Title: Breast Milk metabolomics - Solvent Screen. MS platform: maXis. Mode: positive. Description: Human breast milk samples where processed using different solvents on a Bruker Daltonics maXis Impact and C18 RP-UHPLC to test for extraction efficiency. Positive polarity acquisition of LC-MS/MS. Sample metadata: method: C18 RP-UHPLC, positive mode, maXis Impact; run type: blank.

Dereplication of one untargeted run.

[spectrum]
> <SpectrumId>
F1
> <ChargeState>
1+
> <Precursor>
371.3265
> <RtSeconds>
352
(98.0477 0.085),(109.1011 0.107) [C8H13+],(120.9782 0.110),(191.8304 0.073),(233.1093 0.070),(237.9263 0.088)
(247.9305 0.142),(268.2642 1.000) [C17H34NO+],(269.2677 0.175),(270.2731 0.076),(311.9413 0.094),(330.2091 0.069)
(330.3794 0.083),(355.9451 0.113)
Call: Composition C21H43N2O3+; not identified further.

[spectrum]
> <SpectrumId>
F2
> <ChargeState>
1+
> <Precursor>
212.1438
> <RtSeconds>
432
(92.0492 0.085) [C6H6N+],(93.0560 0.073),(94.0657 0.135) [C6H8N+],(103.0535 0.053) [C8H7+],(119.0011 0.053),(120.0803 1.000) [C8H10N+]
(121.0827 0.051),(135.1032 0.056),(152.0595 0.062),(168.0800 0.079) [C12H10N+],(169.0894 0.108),(170.0954 0.131) [C12H12N+]
(171.1024 0.058),(212.1432 0.257) [C15H18N+ precursor]
Call: C15H18N+; most likely C15H17N as [M+H]+. No structure assigned.

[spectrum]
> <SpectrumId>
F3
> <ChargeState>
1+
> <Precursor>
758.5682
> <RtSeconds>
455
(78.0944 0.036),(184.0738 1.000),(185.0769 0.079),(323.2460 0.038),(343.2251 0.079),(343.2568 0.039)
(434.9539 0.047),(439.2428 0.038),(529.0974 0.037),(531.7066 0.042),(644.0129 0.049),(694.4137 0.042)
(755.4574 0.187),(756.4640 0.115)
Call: Fragments are those of a phosphatidylcholine. Mass fits PC 34:2, C42H80NO8P, as [M+H]+.

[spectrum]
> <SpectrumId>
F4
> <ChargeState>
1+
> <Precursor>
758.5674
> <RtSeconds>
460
(86.0963 0.049) [C5H12N+],(158.9613 0.061),(184.0345 0.040),(184.0733 1.000) [C5H15NO4P+],(185.0755 0.058),(185.1174 0.047) [C10H17O3+]
(186.0734 0.047),(245.0870 0.041),(454.7715 0.040),(538.9738 0.049),(644.0125 0.050),(755.4527 0.168)
(756.4579 0.100),(758.5634 0.123) [C42H81NO8P+ precursor]
Call: Fragments are those of a phosphatidylcholine. Mass fits PC 34:2, C42H80NO8P, as [M+H]+.
